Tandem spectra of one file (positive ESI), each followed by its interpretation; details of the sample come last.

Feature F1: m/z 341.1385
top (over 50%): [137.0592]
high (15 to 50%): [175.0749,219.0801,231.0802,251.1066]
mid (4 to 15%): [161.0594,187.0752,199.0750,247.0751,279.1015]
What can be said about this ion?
Composition C20H21O5+; not identified further. Confidence 1.00. Retention 637 s.
Peak assignments: 137.0592 C8H9O2+ | 161.0594 C10H9O2+ | 175.0749 C11H11O2+ | 187.0752 C12H11O2+ | 199.0750 C13H11O2+ | 219.0801 C16H11O+ | 231.0802 C17H11O+ | 247.0751 C17H11O2+ | 251.1066 C17H15O2+ | 279.1015 C18H15O3+

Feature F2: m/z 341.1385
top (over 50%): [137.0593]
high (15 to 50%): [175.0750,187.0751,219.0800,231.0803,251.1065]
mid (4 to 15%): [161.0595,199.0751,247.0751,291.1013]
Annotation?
Composition C20H21O5+; not identified further. Confidence 1.00. Retention 642 s.
Peak assignments: 137.0593 C8H9O2+ | 161.0595 C10H9O2+ | 175.0750 C11H11O2+ | 187.0751 C12H11O2+ | 199.0751 C13H11O2+ | 219.0800 C16H11O+ | 231.0803 C17H11O+ | 247.0751 C17H11O2+ | 251.1065 C17H15O2+ | 291.1013 C19H15O3+

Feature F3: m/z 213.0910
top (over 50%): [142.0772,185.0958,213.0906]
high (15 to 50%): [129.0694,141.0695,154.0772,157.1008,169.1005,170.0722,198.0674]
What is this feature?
Composition C14H13O2+; not identified further. Confidence 1.00. Retention 644 s.
Peak assignments: 129.0694 C10H9+ | 141.0695 C11H9+ | 142.0772 C11H10+• | 154.0772 C12H10+• | 157.1008 C12H13+ | 169.1005 C13H13+ | 170.0722 C12H10O+• | 185.0958 C13H13O+ | 198.0674 C13H10O2+• | 213.0906 precursor

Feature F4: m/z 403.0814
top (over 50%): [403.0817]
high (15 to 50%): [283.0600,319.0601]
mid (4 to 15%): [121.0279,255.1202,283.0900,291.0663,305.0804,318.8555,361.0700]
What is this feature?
Unknown. Retention 648 s.

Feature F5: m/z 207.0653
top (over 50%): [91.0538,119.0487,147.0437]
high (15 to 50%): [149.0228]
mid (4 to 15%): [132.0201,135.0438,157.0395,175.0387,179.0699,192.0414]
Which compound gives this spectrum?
Composition C11H11O4+; not identified further. Class: Cinnamic acids and derivatives. Confidence 1.00. Retention 642 s.
Peak assignments: 91.0538 C7H7+ | 119.0487 C8H7O+ | 135.0438 C8H7O2+ | 147.0437 C9H7O2+ | 149.0228 C8H5O3+ | 175.0387 C10H7O3+ | 179.0699 C10H11O3+ | 192.0414 C10H8O4+•

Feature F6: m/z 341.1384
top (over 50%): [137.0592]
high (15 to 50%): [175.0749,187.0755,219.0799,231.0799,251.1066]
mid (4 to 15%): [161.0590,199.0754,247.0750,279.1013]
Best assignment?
Composition C20H21O5+; not identified further. Confidence 1.00. Retention 663 s.
Peak assignments: 137.0592 C8H9O2+ | 161.0590 C10H9O2+ | 175.0749 C11H11O2+ | 187.0755 C12H11O2+ | 199.0754 C13H11O2+ | 219.0799 C16H11O+ | 231.0799 C17H11O+ | 247.0750 C17H11O2+ | 251.1066 C17H15O2+ | 279.1013 C18H15O3+

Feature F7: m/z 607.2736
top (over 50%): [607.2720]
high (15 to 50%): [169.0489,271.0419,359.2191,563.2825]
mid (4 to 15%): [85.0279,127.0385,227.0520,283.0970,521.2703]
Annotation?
Ion C29H44NaO12+, likely [M+Na]+ of C29H44O12; structure open. Class: Prenol lipids. Confidence 0.94. Retention 650 s.
Peak assignments: 85.0279 C4H5O2+ | 127.0385 C6H7O3+ | 169.0489 C8H9O4+ | 227.0520 C8H12NaO6+ | 271.0419 C9H12NaO8+ | 359.2191 C20H32NaO4+ | 521.2703 C26H42NaO9+ | 563.2825 C28H44NaO10+ | 607.2720 precursor

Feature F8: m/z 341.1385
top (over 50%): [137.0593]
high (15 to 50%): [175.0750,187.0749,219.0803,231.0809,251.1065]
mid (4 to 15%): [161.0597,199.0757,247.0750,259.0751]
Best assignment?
Composition C20H21O5+; not identified further. Confidence 1.00. Retention 645 s.
Peak assignments: 137.0593 C8H9O2+ | 161.0597 C10H9O2+ | 175.0750 C11H11O2+ | 187.0749 C12H11O2+ | 199.0757 C13H11O2+ | 219.0803 C16H11O+ | 247.0750 C17H11O2+ | 251.1065 C17H15O2+ | 259.0751 C18H11O2+

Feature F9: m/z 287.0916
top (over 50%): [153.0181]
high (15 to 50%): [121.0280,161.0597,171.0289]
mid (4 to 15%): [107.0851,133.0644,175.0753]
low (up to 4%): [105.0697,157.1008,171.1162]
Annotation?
C16H14O5, [M+H]+: isosakuranetin or an isomer (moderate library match). c12cc(O)cc(O)c1C(=O)CC(c1ccc(OC)cc1)O2. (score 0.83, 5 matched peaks). Retention 635 s.
Peak assignments: 133.0644 C9H9O+ | 153.0181 C7H5O4+ | 161.0597 C10H9O2+ | 171.0289 C7H7O5+

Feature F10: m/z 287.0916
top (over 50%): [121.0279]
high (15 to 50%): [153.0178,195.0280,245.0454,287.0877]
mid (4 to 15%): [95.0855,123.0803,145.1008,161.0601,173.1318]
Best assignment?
Ion C16H15O5+, likely [M+H]+ of C16H14O5; structure open. Confidence 0.91. Retention 639 s.
Structure candidates for C16H14O5 [M+H]+, most likely first: Guacetisal, COc1ccccc1OC(=O)c1ccccc1OC(C)=O (15%) | none of these (85%)
Peak assignments: 121.0279 C7H5O2+ | 123.0803 C8H11O+ | 153.0178 C7H5O4+ | 161.0601 C10H9O2+ | 195.0280 C9H7O5+ | 287.0877 precursor

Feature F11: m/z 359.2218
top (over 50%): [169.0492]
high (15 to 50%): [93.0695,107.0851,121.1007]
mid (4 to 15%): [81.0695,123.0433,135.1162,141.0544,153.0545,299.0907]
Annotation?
Composition C22H31O4+; not identified further. Confidence 1.00. Retention 642 s.
Peak assignments: 81.0695 C6H9+ | 93.0695 C7H9+ | 107.0851 C8H11+ | 121.1007 C9H13+ | 123.0433 C7H7O2+ | 135.1162 C10H15+ | 141.0544 C7H9O3+ | 153.0545 C8H9O3+ | 169.0492 C8H9O4+

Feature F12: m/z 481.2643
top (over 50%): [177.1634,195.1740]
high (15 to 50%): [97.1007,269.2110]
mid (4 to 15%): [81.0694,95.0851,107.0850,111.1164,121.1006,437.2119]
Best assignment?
Ion C22H41O11+, likely [M+H]+ of C22H40O11; structure open. Class: Fatty Acyls. Confidence 0.88. Retention 672 s.
Peak assignments: 81.0694 C6H9+ | 95.0851 C7H11+ | 97.1007 C7H13+ | 107.0850 C8H11+ | 111.1164 C8H15+ | 121.1006 C9H13+ | 177.1634 C13H21+ | 195.1740 C13H23O+ | 269.2110 C16H29O3+

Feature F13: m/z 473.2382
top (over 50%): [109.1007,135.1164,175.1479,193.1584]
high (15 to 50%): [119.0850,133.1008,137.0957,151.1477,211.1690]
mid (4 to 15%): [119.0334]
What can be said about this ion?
Composition C23H37O10+; not identified further. Class: Fatty Acyls. Confidence 0.99. Retention 657 s.
Peak assignments: 109.1007 C8H13+ | 119.0334 C4H7O4+ | 119.0850 C9H11+ | 133.1008 C10H13+ | 135.1164 C10H15+ | 137.0957 C9H13O+ | 151.1477 C11H19+ | 175.1479 C13H19+ | 193.1584 C13H21O+ | 211.1690 C13H23O2+

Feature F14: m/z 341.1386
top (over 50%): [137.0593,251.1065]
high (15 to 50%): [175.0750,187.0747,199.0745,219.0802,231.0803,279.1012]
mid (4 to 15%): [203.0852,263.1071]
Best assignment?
Composition C20H21O5+; not identified further. Confidence 1.00. Retention 671 s.
Peak assignments: 137.0593 C8H9O2+ | 175.0750 C11H11O2+ | 187.0747 C12H11O2+ | 199.0745 C13H11O2+ | 203.0852 C16H11+ | 219.0802 C16H11O+ | 231.0803 C17H11O+ | 251.1065 C17H15O2+ | 279.1012 C18H15O3+

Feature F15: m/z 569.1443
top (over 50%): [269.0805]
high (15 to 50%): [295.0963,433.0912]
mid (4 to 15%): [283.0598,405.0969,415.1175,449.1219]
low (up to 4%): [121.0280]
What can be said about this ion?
Tentative composition C32H25O10+. Confidence 0.62. Retention 652 s.
Peak assignments: 269.0805 C16H13O4+ | 283.0598 C16H11O5+ | 295.0963 C18H15O4+ | 405.0969 C23H17O7+ | 415.1175 C25H19O6+ | 433.0912 C24H17O8+ | 449.1219 C25H21O8+

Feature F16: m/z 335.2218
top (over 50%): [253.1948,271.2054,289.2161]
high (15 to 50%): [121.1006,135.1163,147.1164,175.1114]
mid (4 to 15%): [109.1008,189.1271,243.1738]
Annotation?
Ion C20H31O4+, likely [M+H]+ of C20H30O4; structure open. Confidence 0.91. Retention 633 s.
Structure candidates for C20H30O4 [M+H]+, most likely first: C=CC1(C)CC(O)C2(CCC3C(C)(C(=O)O)CCCC3(C)C2=O)C1 (11%) | 8alpha-8-Hydroxy-12-oxo-13-abieten-18-oic acid, CC(C)C1=CC2(O)CCC3C(C)(C(=O)O)CCCC3(C)C2CC1=O (5%) | CC1C(=O)C23CCC4C(C)(C(=O)O)CCCC4(C)C2(O)CCC1C3 (4%) | none of these (80%)
Peak assignments: 109.1008 C8H13+ | 121.1006 C9H13+ | 135.1163 C10H15+ | 147.1164 C11H15+ | 175.1114 C12H15O+ | 189.1271 C13H17O+ | 243.1738 C17H23O+ | 253.1948 C19H25+ | 271.2054 C19H27O+ | 289.2161 C19H29O2+

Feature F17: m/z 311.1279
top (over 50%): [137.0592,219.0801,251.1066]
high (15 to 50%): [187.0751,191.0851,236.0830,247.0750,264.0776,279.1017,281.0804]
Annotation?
Composition C19H19O4+; not identified further. Confidence 1.00. Retention 641 s.
Peak assignments: 137.0592 C8H9O2+ | 187.0751 C12H11O2+ | 191.0851 C15H11+ | 219.0801 C16H11O+ | 236.0830 C16H12O2+• | 247.0750 C17H11O2+ | 251.1066 C17H15O2+ | 264.0776 C17H12O3+• | 279.1017 C18H15O3+ | 281.0804 C17H13O4+

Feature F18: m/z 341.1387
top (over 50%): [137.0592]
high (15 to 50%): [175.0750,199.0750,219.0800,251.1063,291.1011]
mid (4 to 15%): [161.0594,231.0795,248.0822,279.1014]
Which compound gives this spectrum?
Composition C20H21O5+; not identified further. Confidence 1.00. Retention 667 s.
Peak assignments: 137.0592 C8H9O2+ | 161.0594 C10H9O2+ | 175.0750 C11H11O2+ | 199.0750 C13H11O2+ | 219.0800 C16H11O+ | 231.0795 C17H11O+ | 248.0822 C17H12O2+• | 251.1063 C17H15O2+ | 279.1014 C18H15O3+ | 291.1011 C19H15O3+

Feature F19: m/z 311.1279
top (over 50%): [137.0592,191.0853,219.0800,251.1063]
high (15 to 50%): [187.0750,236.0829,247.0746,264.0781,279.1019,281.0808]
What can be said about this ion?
Composition C19H19O4+; not identified further. Confidence 1.00. Retention 645 s.
Peak assignments: 137.0592 C8H9O2+ | 187.0750 C12H11O2+ | 191.0853 C15H11+ | 219.0800 C16H11O+ | 236.0829 C16H12O2+• | 247.0746 C17H11O2+ | 251.1063 C17H15O2+ | 264.0781 C17H12O3+• | 281.0808 C17H13O4+

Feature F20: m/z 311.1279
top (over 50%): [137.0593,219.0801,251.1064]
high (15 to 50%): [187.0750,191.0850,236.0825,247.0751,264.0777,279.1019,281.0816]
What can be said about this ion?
Composition C19H19O4+; not identified further. Confidence 1.00. Retention 634 s.
Peak assignments: 137.0593 C8H9O2+ | 187.0750 C12H11O2+ | 191.0850 C15H11+ | 219.0801 C16H11O+ | 236.0825 C16H12O2+• | 247.0751 C17H11O2+ | 251.1064 C17H15O2+ | 264.0777 C17H12O3+•

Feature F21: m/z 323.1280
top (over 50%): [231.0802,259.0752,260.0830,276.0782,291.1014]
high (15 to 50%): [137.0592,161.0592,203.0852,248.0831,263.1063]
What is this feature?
Level 3: related to the [M+H]+ ion of Terphenyllin, COc1cc(-c2ccc(O)cc2)c(OC)c(O)c1-c1ccc(O)cc1, with -O (-15.9949 Da). Ion C20H19O4+, neutral C20H18O4. The formula is firmer than the structure. Retention 653 s.
Peak assignments: 161.0592 C10H9O2+ | 203.0852 C16H11+ | 231.0802 C17H11O+ | 248.0831 C17H12O2+• | 259.0752 C18H11O2+ | 260.0830 C18H12O2+• | 263.1063 C18H15O2+ | 276.0782 C18H12O3+• | 291.1014 C19H15O3+

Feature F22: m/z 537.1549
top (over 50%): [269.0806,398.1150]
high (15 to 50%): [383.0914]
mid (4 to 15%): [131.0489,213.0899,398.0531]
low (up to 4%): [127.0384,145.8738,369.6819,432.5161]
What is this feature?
No annotation. Retention 654 s.

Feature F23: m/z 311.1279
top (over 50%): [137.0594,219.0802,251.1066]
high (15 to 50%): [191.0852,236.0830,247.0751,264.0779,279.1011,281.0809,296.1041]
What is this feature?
Composition C19H19O4+; not identified further. Confidence 1.00. Retention 638 s.
Peak assignments: 137.0594 C8H9O2+ | 191.0852 C15H11+ | 219.0802 C16H11O+ | 236.0830 C16H12O2+• | 247.0751 C17H11O2+ | 251.1066 C17H15O2+ | 264.0779 C17H12O3+• | 279.1011 C18H15O3+ | 281.0809 C17H13O4+ | 296.1041 C18H16O4+•

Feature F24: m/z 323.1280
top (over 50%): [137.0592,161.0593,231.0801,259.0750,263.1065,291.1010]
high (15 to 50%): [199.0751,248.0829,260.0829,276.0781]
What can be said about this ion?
Composition C20H19O4+; not identified further. Confidence 1.00. Retention 638 s.
Peak assignments: 137.0592 C8H9O2+ | 161.0593 C10H9O2+ | 199.0751 C13H11O2+ | 231.0801 C17H11O+ | 248.0829 C17H12O2+• | 259.0750 C18H11O2+ | 260.0829 C18H12O2+• | 263.1065 C18H15O2+ | 276.0781 C18H12O3+• | 291.1010 C19H15O3+

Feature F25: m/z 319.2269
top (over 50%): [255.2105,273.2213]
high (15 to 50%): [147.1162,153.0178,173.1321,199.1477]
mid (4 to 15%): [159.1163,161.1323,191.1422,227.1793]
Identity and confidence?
Composition C20H31O3+; not identified further. Confidence 1.00. Retention 659 s.
Peak assignments: 147.1162 C11H15+ | 159.1163 C12H15+ | 161.1323 C12H17+ | 173.1321 C13H17+ | 191.1422 C13H19O+ | 199.1477 C15H19+ | 227.1793 C17H23+ | 255.2105 C19H27+ | 273.2213 C19H29O+

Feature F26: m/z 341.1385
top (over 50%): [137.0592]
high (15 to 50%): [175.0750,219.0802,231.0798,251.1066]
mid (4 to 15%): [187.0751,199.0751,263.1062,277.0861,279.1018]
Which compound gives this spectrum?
Composition C20H21O5+; not identified further. Confidence 1.00. Retention 653 s.
Peak assignments: 137.0592 C8H9O2+ | 175.0750 C11H11O2+ | 187.0751 C12H11O2+ | 199.0751 C13H11O2+ | 219.0802 C16H11O+ | 231.0798 C17H11O+ | 251.1066 C17H15O2+ | 263.1062 C18H15O2+ | 277.0861 C18H13O3+

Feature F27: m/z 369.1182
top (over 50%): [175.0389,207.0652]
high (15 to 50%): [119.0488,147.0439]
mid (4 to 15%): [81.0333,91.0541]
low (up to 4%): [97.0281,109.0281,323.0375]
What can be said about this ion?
Composition C17H21O9+; not identified further. Confidence 1.00. Retention 642 s.
Peak assignments: 81.0333 C5H5O+ | 91.0541 C7H7+ | 119.0488 C8H7O+ | 147.0439 C9H7O2+ | 175.0389 C10H7O3+ | 207.0652 C11H11O4+

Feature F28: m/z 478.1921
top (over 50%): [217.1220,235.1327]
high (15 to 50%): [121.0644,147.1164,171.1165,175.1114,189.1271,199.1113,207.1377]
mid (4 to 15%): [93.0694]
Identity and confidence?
Tentative composition C20H32NO12+. Confidence 0.73. Retention 635 s.
Peak assignments: 93.0694 C7H9+ | 121.0644 C8H9O+ | 147.1164 C11H15+ | 171.1165 C13H15+ | 175.1114 C12H15O+ | 189.1271 C13H17O+ | 199.1113 C14H15O+ | 207.1377 C13H19O2+ | 217.1220 C14H17O2+ | 235.1327 C14H19O3+

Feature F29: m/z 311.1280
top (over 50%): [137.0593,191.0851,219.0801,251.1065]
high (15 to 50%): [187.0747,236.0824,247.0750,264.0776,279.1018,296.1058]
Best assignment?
Composition C19H19O4+; not identified further. Confidence 1.00. Retention 649 s.
Peak assignments: 137.0593 C8H9O2+ | 187.0747 C12H11O2+ | 191.0851 C15H11+ | 219.0801 C16H11O+ | 236.0824 C16H12O2+• | 247.0750 C17H11O2+ | 251.1065 C17H15O2+ | 264.0776 C17H12O3+•

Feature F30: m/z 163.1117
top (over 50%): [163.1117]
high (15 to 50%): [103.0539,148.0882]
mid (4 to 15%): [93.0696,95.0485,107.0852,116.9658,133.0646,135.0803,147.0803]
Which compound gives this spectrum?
Composition C11H15O+; not identified further. Confidence 1.00. Retention 642 s.
Peak assignments: 93.0696 C7H9+ | 95.0485 C6H7O+ | 103.0539 C8H7+ | 107.0852 C8H11+ | 133.0646 C9H9O+ | 135.0803 C9H11O+ | 147.0803 C10H11O+ | 148.0882 C10H12O+• | 163.1117 precursor

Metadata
Organism or sample type: Sorghum bicolor
Acquired on: Orbitrap Fusion
Strain: accession PI56
Method: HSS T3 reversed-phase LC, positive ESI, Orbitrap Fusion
Material: root
Title: Sorghum Root Metabolomics
